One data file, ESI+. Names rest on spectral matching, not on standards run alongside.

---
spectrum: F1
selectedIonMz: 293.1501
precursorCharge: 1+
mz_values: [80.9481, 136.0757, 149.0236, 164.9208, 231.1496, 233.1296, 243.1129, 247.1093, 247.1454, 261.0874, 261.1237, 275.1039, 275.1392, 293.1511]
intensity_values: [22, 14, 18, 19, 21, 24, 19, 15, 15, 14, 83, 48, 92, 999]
ion: [null, "C8H10NO+", "C8H5O3+", null, "C14H19N2O+ loss of CH2O3", "C13H17N2O2+ loss of C2H4O2", "C14H15N2O2+ loss of CH6O2", null, null, null, "C14H17N2O3+ loss of CH4O", null, "C15H19N2O3+ loss of H2O", "precursor"]
Result: Ion formula C15H21N2O4+; adduct and structure open. Estimated probability 0.97. Observed at 0.8 min.

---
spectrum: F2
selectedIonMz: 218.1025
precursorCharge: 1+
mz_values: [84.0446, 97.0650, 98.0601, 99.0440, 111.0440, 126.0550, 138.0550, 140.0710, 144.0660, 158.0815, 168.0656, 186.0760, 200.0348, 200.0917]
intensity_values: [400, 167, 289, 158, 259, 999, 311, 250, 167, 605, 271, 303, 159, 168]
ion: ["C4H6NO+", "C6H9O+", "C5H8NO+", "C5H7O2+", "C6H7O2+", "C6H8NO2+ loss of C3H8O3", "C7H8NO2+ loss of C2H8O3", "C7H10NO2+ loss of C2H6O3", "C6H10NO3+ loss of C3H6O2", "C7H12NO3+ loss of C2H4O2", "C8H10NO3+ loss of CH6O2", "C8H12NO4+ loss of CH4O", null, "C9H14NO4+ loss of H2O"]
Result: Ion formula C9H16NO5+; adduct and structure open. May be an in-source fragment. Estimated probability 1.00. Observed at 1.4 min.

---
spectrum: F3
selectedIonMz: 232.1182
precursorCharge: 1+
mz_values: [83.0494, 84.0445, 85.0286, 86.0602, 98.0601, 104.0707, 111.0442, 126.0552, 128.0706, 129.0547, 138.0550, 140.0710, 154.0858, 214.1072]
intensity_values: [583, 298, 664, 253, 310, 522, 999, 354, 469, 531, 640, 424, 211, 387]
ion: ["C5H7O+", "C4H6NO+", "C4H5O2+", "C4H8NO+", "C5H8NO+", "C4H10NO2+", "C6H7O2+", "C6H8NO2+", "C6H10NO2+", "C6H9O3+", "C7H8NO2+ loss of C3H10O3", "C7H10NO2+ loss of C3H8O3", "C8H12NO2+ loss of C2H6O3", "C10H16NO4+ loss of H2O"]
Result: Ion formula C10H18NO5+; adduct and structure open. Estimated probability 1.00. Observed at 1.1 min.

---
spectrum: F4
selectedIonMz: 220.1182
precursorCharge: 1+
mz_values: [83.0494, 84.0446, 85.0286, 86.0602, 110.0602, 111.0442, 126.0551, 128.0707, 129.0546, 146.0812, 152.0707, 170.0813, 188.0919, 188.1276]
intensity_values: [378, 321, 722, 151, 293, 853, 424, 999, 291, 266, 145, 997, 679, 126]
ion: ["C5H7O+", "C4H6NO+", "C4H5O2+", "C4H8NO+", "C6H8NO+", "C6H7O2+", "C6H8NO2+ loss of C3H10O3", "C6H10NO2+ loss of C3H8O3", "C6H9O3+ loss of C3H9NO2", "C6H12NO3+ loss of C3H6O2", "C8H10NO2+ loss of CH8O3", "C8H12NO3+ loss of CH6O2", "C8H14NO4+ loss of CH4O", null]
Result: Ion C9H18NO5+, likely [M+H]+ of C9H17NO5; structure open. Likely class: Organooxygen compounds. Estimated probability 0.99. Observed at 1.1 min.

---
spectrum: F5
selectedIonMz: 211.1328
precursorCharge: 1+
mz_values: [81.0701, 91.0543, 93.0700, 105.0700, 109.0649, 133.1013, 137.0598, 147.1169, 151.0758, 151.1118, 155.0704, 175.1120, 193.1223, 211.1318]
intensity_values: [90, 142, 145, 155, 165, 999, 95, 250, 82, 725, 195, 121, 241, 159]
ion: ["C6H9+", "C7H7+", "C7H9+", "C8H9+", "C7H9O+", "C10H13+ loss of C2H6O3", "C8H9O2+ loss of C4H10O", "C11H15+ loss of CH2O2 + H2O", "C9H11O2+ loss of C3H8O", "C10H15O+ (piece *C1CCC(=O)C1CC=CCC)", "C8H11O3+ (piece *CC1C(=O)CCC1CC(=O)O)", "C12H15O+ loss of 2 H2O", "C12H17O2+ loss of H2O", "precursor"]
Result: Neutral formula C12H18O3 ([M+H]+); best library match Jasmonic acid, SMILES CCC=CCC1C(=O)CCC1CC(=O)O. No standard was run, so an isomer is possible. Observed at 0.4 min.

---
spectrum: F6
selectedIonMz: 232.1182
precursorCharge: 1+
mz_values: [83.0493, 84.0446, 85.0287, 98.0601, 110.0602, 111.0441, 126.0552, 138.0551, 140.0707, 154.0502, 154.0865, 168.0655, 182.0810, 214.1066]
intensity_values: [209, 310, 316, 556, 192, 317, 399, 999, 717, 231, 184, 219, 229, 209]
ion: ["C5H7O+", "C4H6NO+", "C4H5O2+", "C5H8NO+", "C6H8NO+", "C6H7O2+", "C6H8NO2+", "C7H8NO2+ loss of C3H10O3", "C7H10NO2+ loss of C3H8O3", "C7H8NO3+ loss of C3H10O2", "C8H12NO2+ loss of C2H6O3", "C8H10NO3+ loss of C2H8O2", "C9H12NO3+ loss of CH6O2", null]
Result: Ion formula C10H18NO5+; adduct and structure open. Estimated probability 1.00. Observed at 1.5 min.

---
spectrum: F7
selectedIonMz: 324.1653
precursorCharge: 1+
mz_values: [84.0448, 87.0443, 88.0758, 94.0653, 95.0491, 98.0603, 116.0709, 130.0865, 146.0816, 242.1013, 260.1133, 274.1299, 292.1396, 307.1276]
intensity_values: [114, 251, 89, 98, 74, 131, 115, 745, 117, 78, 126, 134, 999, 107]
ion: ["C4H6NO+", "C4H7O2+", "C4H10NO+", "C6H8N+", "C6H7O+", "C5H8NO+", "C5H10NO2+", "C6H12NO2+", "C6H12NO3+", null, "C11H18NO6+ loss of C2H8O2", null, "C12H22NO7+ loss of CH4O", null]
Result: Ion C13H26NO8+, likely [M+H]+ of C13H25NO8; structure open. Likely class: Organooxygen compounds. Estimated probability 0.97. Observed at 1.2 min.

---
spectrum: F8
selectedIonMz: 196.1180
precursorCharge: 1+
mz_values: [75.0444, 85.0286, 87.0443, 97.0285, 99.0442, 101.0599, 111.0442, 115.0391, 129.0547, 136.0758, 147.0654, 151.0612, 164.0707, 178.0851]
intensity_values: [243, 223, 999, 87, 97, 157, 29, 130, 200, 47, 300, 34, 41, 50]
ion: ["C3H7O2+", "C4H5O2+", "C4H7O2+", "C5H5O2+ loss of C2H13NO3", "C5H7O2+ loss of C2H11NO3", "C5H9O2+ loss of C2H9NO3", null, "C5H7O3+ loss of C2H11NO2", "C6H9O3+ loss of CH9NO2", null, "C6H11O4+ loss of CH7NO", null, null, null]
Result: Ion C7H18NO5+, likely [M+NH4]+ of C7H14O5; structure open. Estimated probability 0.96. Observed at 1.0 min.
Possible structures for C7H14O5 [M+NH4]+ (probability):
2-(dimethoxymethyl)oxolane-3,4-diol, COC(OC)C1OCC(O)C1O: 0.04
5-(hydroxymethyl)-2,4-dimethoxyoxolan-3-ol, COC1OC(CO)C(OC)C1O: 0.03
2-(hydroxymethyl)-4,5-dimethoxyoxolan-3-ol, COC1OC(CO)C(O)C1OC: 0.03
none of these: 0.90

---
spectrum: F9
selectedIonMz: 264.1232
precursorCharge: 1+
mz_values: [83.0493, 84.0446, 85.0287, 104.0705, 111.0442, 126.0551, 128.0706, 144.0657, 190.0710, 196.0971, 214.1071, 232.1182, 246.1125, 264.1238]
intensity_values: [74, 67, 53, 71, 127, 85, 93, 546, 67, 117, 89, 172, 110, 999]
ion: ["C5H7O+", "C4H6NO+", "C4H5O2+", "C4H10NO2+", "C6H7O2+", "C6H8NO2+", "C6H10NO2+", "C6H10NO3+", null, "C10H14NO3+ loss of C4H4O", "C10H16NO4+ loss of C4H2", null, "C14H16NO3+ loss of H2O", "precursor"]
Result: Ion formula C14H18NO4+; adduct and structure open. Estimated probability 1.00. Observed at 1.4 min.

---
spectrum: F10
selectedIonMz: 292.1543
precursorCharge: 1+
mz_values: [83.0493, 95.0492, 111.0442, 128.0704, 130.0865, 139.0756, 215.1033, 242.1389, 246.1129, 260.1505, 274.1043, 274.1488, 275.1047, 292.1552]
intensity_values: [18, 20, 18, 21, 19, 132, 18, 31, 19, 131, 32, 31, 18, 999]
ion: ["C5H7O+", "C6H7O+", "C6H7O2+", "C6H10NO2+", "C6H12NO2+", "C8H11O2+", null, "C12H20NO4+ loss of C4H2", "C14H16NO3+ loss of C2H6O", null, null, null, null, "precursor"]
Result: Ion formula C16H22NO4+; adduct and structure open. Estimated probability 0.99. Observed at 1.5 min.

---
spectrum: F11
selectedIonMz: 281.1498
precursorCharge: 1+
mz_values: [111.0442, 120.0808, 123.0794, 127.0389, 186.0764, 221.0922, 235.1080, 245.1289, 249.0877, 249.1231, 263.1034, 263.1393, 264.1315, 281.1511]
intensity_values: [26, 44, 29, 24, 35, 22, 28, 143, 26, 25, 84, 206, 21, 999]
ion: ["C6H7O2+", "C8H10N+", null, "C6H7O3+", "C8H12NO4+ loss of C6H9N", "C11H13N2O3+ loss of C3H8O", "C12H15N2O3+ loss of C2H6O", "C14H17N2O2+ loss of 2 H2O", null, "C13H17N2O3+ loss of CH4O", null, "C14H19N2O3+ loss of H2O", null, "precursor"]
Result: Ion formula C14H21N2O4+; adduct and structure open. Estimated probability 0.91. Observed at 1.4 min.

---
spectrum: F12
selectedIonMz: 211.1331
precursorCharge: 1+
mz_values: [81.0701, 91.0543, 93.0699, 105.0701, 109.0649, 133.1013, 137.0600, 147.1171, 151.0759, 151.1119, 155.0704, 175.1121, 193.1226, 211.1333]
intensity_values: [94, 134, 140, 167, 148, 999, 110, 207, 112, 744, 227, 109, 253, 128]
ion: ["C6H9+", "C7H7+", "C7H9+", "C8H9+", "C7H9O+", "C10H13+ loss of C2H6O3", "C8H9O2+ loss of C4H10O", "C11H15+ loss of CH2O2 + H2O", "C9H11O2+ loss of C3H8O", "C10H15O+ (piece *C1CCC(=O)C1CC=CCC)", "C8H11O3+ (piece *CC1C(=O)CCC1CC(=O)O)", "C12H15O+ loss of 2 H2O", "C12H17O2+ loss of H2O", "precursor"]
Result: [M+H]+ of Jasmonic acid (C12H18O3); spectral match. C1CC(CC(=O)O)C(CC=CCC)C1=O. (Lipids and lipid-like molecules / Fatty Acyls). Observed at 0.9 min.

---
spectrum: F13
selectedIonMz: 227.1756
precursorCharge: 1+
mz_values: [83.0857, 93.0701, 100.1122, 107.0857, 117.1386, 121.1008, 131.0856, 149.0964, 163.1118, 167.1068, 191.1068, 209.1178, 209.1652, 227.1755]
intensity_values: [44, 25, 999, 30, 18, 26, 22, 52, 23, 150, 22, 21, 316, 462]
ion: ["C6H11+", null, "C6H14N+", null, null, null, null, "C10H13O+ loss of C2H10N2O", null, "C10H15O2+ loss of C2H8N2", null, null, "C12H21N2O+ loss of H2O", "precursor"]
Result: Ion formula C12H23N2O2+; adduct and structure open. Estimated probability 1.00. Observed at 0.9 min.

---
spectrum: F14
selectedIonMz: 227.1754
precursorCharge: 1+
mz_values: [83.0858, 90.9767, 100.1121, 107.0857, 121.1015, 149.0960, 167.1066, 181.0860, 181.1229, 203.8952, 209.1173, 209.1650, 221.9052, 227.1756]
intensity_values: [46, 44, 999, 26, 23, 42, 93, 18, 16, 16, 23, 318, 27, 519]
ion: ["C6H11+", null, "C6H14N+", null, null, "C10H13O+ loss of C2H10N2O", "C10H15O2+ loss of C2H8N2", null, null, null, null, "C12H21N2O+ loss of H2O", null, "precursor"]
Result: Ion formula C12H23N2O2+; adduct and structure open. Estimated probability 1.00. Observed at 0.5 min.

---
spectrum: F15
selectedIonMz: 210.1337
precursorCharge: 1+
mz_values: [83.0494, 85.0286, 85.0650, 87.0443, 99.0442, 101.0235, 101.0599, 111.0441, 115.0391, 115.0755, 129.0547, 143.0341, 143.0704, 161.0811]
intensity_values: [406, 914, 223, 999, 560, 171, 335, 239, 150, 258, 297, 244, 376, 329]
ion: ["C5H7O+", "C4H5O2+", "C5H9O+", "C4H7O2+", "C5H7O2+", "C4H5O3+", "C5H9O2+", "C6H7O2+ loss of C2H13NO3", "C5H7O3+ loss of C3H13NO2", "C6H11O2+ loss of C2H9NO3", "C6H9O3+ loss of C2H11NO2", null, "C7H11O3+ loss of CH9NO2", "C7H13O4+ loss of CH7NO"]
Result: Ion C8H20NO5+, likely [M+NH4]+ of C8H16O5; structure open. Likely class: Organooxygen compounds. Estimated probability 0.98. Observed at 1.1 min.

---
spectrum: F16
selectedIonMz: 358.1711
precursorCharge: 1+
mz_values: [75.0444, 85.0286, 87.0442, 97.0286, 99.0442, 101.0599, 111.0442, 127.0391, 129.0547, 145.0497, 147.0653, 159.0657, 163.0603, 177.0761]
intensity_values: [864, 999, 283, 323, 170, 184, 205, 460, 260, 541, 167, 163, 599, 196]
ion: ["C3H7O2+", "C4H5O2+", "C4H7O2+", "C5H5O2+", "C5H7O2+", "C5H9O2+", "C6H7O2+", "C6H7O3+", "C6H9O3+", "C6H9O4+", "C6H11O4+", "C7H11O4+", "C6H11O5+", "C7H13O5+"]
Result: Ion C13H28NO10+, likely [M+NH4]+ of C13H24O10; structure open. Likely class: Organooxygen compounds. Estimated probability 1.00. Observed at 1.0 min.

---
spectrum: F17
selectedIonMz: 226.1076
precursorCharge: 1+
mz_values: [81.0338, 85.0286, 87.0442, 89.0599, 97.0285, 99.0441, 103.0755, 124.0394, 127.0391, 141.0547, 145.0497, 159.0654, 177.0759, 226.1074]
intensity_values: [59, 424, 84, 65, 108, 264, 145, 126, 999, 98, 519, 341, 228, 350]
ion: ["C5H5O+", "C4H5O2+", "C4H7O2+", "C4H9O2+", "C5H5O2+", "C5H7O2+", "C5H11O2+", "C6H6NO2+", "C6H7O3+ loss of C5H9NO", "C7H9O3+ loss of C4H7NO", "C6H9O4+ loss of C5H7N", "C7H11O4+ loss of C4H5N", null, "precursor"]
Result: Ion C11H16NO4+; neutral C11H15NO4, RDBE 5; structure open. Observed at 1.0 min.

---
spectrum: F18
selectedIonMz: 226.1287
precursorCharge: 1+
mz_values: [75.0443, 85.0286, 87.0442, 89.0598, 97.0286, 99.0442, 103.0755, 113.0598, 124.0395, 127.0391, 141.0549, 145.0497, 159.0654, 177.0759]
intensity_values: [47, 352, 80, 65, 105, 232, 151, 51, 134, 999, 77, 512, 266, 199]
ion: ["C3H7O2+", "C4H5O2+", "C4H7O2+", "C4H9O2+", "C5H5O2+", "C5H7O2+", "C5H11O2+", "C6H9O2+", null, "C6H7O3+ loss of C2H13NO3", "C7H9O3+ loss of CH11NO3", "C6H9O4+ loss of C2H11NO2", "C7H11O4+ loss of CH9NO2", "C7H13O5+ loss of CH7NO"]
Result: Ion C8H20NO6+, likely [M+NH4]+ of C8H16O6; structure open. Likely class: Organooxygen compounds. Estimated probability 0.98. Observed at 1.1 min.

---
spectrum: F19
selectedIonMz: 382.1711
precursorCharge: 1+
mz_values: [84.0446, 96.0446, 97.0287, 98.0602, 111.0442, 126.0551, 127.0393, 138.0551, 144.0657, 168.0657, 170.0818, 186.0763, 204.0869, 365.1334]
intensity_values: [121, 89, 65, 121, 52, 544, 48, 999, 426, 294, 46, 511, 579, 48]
ion: ["C4H6NO+", "C5H6NO+", "C5H5O2+", "C5H8NO+", "C6H7O2+", "C6H8NO2+", "C6H7O3+", "C7H8NO2+", "C6H10NO3+", "C8H10NO3+", "C8H12NO3+", "C8H12NO4+", "C8H14NO5+", null]
Result: Ion C15H28NO10+, likely [M+H]+ of C15H27NO10; structure open. Likely class: Organooxygen compounds. Estimated probability 0.99. Observed at 1.0 min.

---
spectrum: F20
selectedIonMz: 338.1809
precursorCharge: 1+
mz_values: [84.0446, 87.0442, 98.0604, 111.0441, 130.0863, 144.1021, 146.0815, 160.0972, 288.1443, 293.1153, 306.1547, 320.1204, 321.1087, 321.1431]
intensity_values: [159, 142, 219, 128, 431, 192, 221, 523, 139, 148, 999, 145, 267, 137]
ion: ["C4H6NO+", "C4H7O2+", "C5H8NO+", "C6H7O2+", "C6H12NO2+", "C7H14NO2+", "C6H12NO3+", "C7H14NO3+", "C13H22NO6+ loss of CH6O2", null, "C13H24NO7+ loss of CH4O", null, null, null]
Result: Ion C14H28NO8+, likely [M+H]+ of C14H27NO8; structure open. Likely class: Organooxygen compounds. Estimated probability 0.93. Observed at 1.4 min.

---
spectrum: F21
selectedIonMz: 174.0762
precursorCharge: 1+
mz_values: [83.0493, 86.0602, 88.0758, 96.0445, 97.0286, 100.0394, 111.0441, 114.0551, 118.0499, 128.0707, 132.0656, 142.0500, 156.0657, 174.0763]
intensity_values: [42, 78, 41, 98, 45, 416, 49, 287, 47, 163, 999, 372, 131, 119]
ion: ["C5H7O+ loss of C2H5NO3", "C4H8NO+ loss of C3H4O3", "C4H10NO+ loss of C3H2O3", "C5H6NO+ loss of C2H6O3", "C5H5O2+ loss of C2H7NO2", "C4H6NO2+ loss of C3H6O2", "C6H7O2+ loss of CH5NO2", "C5H8NO2+ loss of C2H4O2", "C4H8NO3+ loss of C3H4O", "C6H10NO2+ loss of CH2O2", "C5H10NO3+ loss of C2H2O", "C6H8NO3+ loss of CH4O", "C7H10NO3+ loss of H2O", "precursor"]
Result: Ion C7H12NO4+, likely [M+H]+ of C7H11NO4; structure open. Estimated probability 0.91. Observed at 1.1 min.

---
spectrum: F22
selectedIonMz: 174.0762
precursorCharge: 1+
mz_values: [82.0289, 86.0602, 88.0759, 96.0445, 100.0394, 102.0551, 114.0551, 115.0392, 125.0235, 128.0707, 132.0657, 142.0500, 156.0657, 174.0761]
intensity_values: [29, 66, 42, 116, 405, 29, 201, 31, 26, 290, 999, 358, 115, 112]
ion: [null, "C4H8NO+ loss of C3H4O3", "C4H10NO+ loss of C3H2O3", "C5H6NO+ loss of C2H6O3", "C4H6NO2+ loss of C3H6O2", null, "C5H8NO2+ loss of C2H4O2", null, null, "C6H10NO2+ loss of CH2O2", "C5H10NO3+ loss of C2H2O", "C6H8NO3+ loss of CH4O", "C7H10NO3+ loss of H2O", "precursor"]
Result: Ion C7H12NO4+, likely [M+H]+ of C7H11NO4; structure open. Estimated probability 0.98. Observed at 1.5 min.

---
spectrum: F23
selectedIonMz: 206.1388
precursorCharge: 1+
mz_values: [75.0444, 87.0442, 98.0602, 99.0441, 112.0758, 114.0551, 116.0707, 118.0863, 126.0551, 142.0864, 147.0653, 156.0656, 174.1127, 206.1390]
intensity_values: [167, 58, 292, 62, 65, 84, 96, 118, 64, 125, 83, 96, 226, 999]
ion: ["C3H7O2+", "C4H7O2+", "C5H8NO+", "C5H7O2+", "C6H10NO+ loss of C3H10O3", null, "C5H10NO2+ loss of C4H10O2", "C5H12NO2+ loss of C4H8O2", "C6H8NO2+ loss of C3H12O2", "C7H12NO2+ loss of C2H8O2", "C6H11O4+ loss of C3H9N", null, "C8H16NO3+ loss of CH4O", "precursor"]
Result: Ion formula C9H20NO4+; adduct and structure open. Estimated probability 0.91. Observed at 1.0 min.

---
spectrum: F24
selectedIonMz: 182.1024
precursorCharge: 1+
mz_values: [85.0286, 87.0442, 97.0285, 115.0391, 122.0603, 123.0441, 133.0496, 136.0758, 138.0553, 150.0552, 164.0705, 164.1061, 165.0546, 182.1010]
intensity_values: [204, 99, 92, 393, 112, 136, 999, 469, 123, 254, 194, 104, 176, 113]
ion: ["C4H5O2+ loss of C2H11NO3", "C4H7O2+ loss of C2H9NO3", "C5H5O2+ loss of CH11NO3", "C5H7O3+ loss of CH9NO2", null, null, "C5H9O4+ loss of CH7NO", null, null, null, null, null, null, "precursor"]
Result: Ion C6H16NO5+, likely [M+NH4]+ of C6H12O5; structure open. Estimated probability 0.96. Observed at 1.0 min.

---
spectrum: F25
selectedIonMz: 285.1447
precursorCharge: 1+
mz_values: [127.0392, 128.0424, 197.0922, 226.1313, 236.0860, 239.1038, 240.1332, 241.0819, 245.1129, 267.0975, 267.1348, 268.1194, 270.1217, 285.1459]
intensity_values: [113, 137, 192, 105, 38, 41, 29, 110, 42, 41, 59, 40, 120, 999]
ion: ["C6H7O3+", null, "C9H13N2O3+ loss of C4H8O2", "C11H18N2O3+•", null, "C11H15N2O4+ loss of C2H6O", null, "C10H13N2O5+ loss of C3H8", "C10H17N2O5+ loss of C3H4", null, "C13H19N2O4+ loss of H2O", null, "C12H18N2O5+•", "precursor"]
Result: Ion C13H21N2O5+, likely [M+H]+ of C13H20N2O5; structure open. Likely class: Carboxylic acids and derivatives. Estimated probability 0.94. Observed at 1.5 min.
Possible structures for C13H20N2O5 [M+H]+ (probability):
Palythene, CC=CNC1=C(OC)C(=NCC(=O)O)CC(O)(CO)C1: 0.23
none of these: 0.77

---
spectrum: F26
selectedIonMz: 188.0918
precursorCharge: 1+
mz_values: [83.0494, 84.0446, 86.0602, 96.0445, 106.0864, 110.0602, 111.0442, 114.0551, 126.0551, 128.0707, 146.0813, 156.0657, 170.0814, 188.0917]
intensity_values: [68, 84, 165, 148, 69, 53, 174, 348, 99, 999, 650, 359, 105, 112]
ion: ["C5H7O+", "C4H6NO+", "C4H8NO+", "C5H6NO+ loss of C3H8O3", "C4H12NO2+ loss of C4H2O2", "C6H8NO+ loss of C2H6O3", "C6H7O2+ loss of C2H7NO2", "C5H8NO2+ loss of C3H6O2", "C6H8NO2+ loss of C2H6O2", "C6H10NO2+ loss of C2H4O2", "C6H12NO3+ loss of C2H2O", "C7H10NO3+ loss of CH4O", "C8H12NO3+ loss of H2O", "precursor"]
Result: Ion formula C8H14NO4+; adduct and structure open. Likely class: Organooxygen compounds. May be an in-source fragment. Estimated probability 1.00. Observed at 1.5 min.

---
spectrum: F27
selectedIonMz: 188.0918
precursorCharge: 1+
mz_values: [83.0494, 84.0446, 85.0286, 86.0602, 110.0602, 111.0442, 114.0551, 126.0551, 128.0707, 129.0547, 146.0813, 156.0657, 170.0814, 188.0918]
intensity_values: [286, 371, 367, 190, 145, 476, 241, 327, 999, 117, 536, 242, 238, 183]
ion: ["C5H7O+", "C4H6NO+", "C4H5O2+", "C4H8NO+", "C6H8NO+ loss of C2H6O3", "C6H7O2+ loss of C2H7NO2", "C5H8NO2+ loss of C3H6O2", "C6H8NO2+ loss of C2H6O2", "C6H10NO2+ loss of C2H4O2", "C6H9O3+ loss of C2H5NO", "C6H12NO3+ loss of C2H2O", "C7H10NO3+ loss of CH4O", "C8H12NO3+ loss of H2O", "precursor"]
Result: Ion formula C8H14NO4+; adduct and structure open. Likely class: Organooxygen compounds. May be an in-source fragment. Estimated probability 1.00. Observed at 1.1 min.

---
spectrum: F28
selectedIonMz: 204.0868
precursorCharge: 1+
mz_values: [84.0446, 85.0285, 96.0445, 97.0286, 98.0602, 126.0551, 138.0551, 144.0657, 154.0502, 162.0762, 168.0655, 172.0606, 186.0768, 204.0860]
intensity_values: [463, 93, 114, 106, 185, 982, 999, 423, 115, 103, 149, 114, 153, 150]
ion: ["C4H6NO+", "C4H5O2+", "C5H6NO+", "C5H5O2+", "C5H8NO+", "C6H8NO2+ loss of C2H6O3", "C7H8NO2+ loss of CH6O3", "C6H10NO3+ loss of C2H4O2", "C7H8NO3+ loss of CH6O2", "C6H12NO4+ loss of C2H2O", "C8H10NO3+ loss of 2 H2O", "C7H10NO4+ loss of CH4O", "C8H12NO4+ loss of H2O", "precursor"]
Result: Ion formula C8H14NO5+; adduct and structure open. May be an in-source fragment. Estimated probability 1.00. Observed at 0.9 min.

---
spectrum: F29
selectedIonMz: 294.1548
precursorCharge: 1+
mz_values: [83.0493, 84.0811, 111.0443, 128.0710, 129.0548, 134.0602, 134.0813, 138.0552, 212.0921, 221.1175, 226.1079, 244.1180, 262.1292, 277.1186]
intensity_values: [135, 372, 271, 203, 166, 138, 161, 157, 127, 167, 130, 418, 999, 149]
ion: ["C5H7O+", "C5H10N+", "C6H7O2+", "C6H10NO2+", "C6H9O3+", "C8H8NO+", "C5H12NO3+", "C7H8NO2+", "C10H14NO4+ loss of C2H10O3", null, "C11H16NO4+ loss of CH8O3", "C11H18NO5+ loss of CH6O2", "C11H20NO6+ loss of CH4O", null]
Result: Ion C12H24NO7+, likely [M+H]+ of C12H23NO7; structure open. Estimated probability 0.92. Observed at 1.1 min.

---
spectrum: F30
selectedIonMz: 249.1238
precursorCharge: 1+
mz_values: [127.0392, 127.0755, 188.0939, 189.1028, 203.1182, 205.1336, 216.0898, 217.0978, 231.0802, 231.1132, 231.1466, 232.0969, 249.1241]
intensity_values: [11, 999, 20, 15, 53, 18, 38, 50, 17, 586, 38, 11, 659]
ion: [null, "C7H11O2+", null, null, "C12H15N2O+ loss of CH2O2", null, null, "C12H13N2O2+ loss of CH4O", null, "C13H15N2O2+ loss of H2O", null, null, "precursor"]
Result: Ion formula C13H17N2O3+; adduct and structure open. Estimated probability 0.99. Observed at 0.7 min.

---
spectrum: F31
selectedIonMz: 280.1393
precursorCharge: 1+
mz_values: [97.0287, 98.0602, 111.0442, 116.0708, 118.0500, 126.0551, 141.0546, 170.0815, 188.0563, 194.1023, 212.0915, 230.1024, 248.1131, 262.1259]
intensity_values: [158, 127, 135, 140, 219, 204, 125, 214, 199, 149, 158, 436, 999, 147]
ion: ["C5H5O2+", "C5H8NO+", "C6H7O2+", "C5H10NO2+", "C4H8NO3+", "C6H8NO2+", "C7H9O3+", "C8H12NO3+", null, "C7H16NO5+ loss of C4H6O2", "C10H14NO4+ loss of CH8O3", "C10H16NO5+ loss of CH6O2", "C10H18NO6+ loss of CH4O", null]
Result: Ion C11H22NO7+, likely [M+H]+ of C11H21NO7; structure open. Estimated probability 0.86. Observed at 1.0 min.

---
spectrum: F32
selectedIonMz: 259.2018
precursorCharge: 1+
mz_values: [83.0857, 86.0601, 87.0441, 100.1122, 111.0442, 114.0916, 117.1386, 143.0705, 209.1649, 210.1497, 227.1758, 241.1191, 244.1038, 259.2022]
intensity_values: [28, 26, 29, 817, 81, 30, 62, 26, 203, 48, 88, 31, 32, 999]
ion: [null, null, null, "C6H14N+", "C6H7O2+", null, "C6H17N2+", null, "C12H21N2O+ loss of CH6O2", "C12H20NO2+ loss of CH7NO", "C12H23N2O2+ loss of CH4O", null, null, "precursor"]
Result: Ion C13H27N2O3+, likely [M+H]+ of C13H26N2O3; structure open. Likely class: Fatty Acyls. Estimated probability 0.96. Observed at 1.0 min.
Possible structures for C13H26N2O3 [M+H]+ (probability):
methyl 6-(6-aminohexylamino)-6-oxohexanoate, COC(=O)CCCCC(=O)NCCCCCCN: 0.45
7-(6-aminohexylamino)-7-oxoheptanoic acid, NCCCCCCNC(=O)CCCCCC(=O)O: 0.18
none of these: 0.37

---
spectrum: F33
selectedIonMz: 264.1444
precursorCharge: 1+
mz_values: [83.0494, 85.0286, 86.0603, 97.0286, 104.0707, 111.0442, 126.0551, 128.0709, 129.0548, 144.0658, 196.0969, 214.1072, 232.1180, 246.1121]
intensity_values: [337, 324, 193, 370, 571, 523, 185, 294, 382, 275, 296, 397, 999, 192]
ion: ["C5H7O+", "C4H5O2+", "C4H8NO+", "C5H5O2+", "C4H10NO2+", "C6H7O2+", "C6H8NO2+", "C6H10NO2+", "C6H9O3+", "C6H10NO3+", "C10H14NO3+ loss of CH8O3", "C10H16NO4+ loss of CH6O2", "C10H18NO5+ loss of CH4O", null]
Result: Ion C11H22NO6+, likely [M+H]+ of C11H21NO6; structure open. Likely class: Organooxygen compounds. Estimated probability 0.94. Observed at 1.0 min.

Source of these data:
Source given for the study: Ocean Environmental Samples
Acquired on: Q Exactive
Sample: method: Q Exactive
Project: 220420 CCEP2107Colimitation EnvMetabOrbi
Tags: Ocean
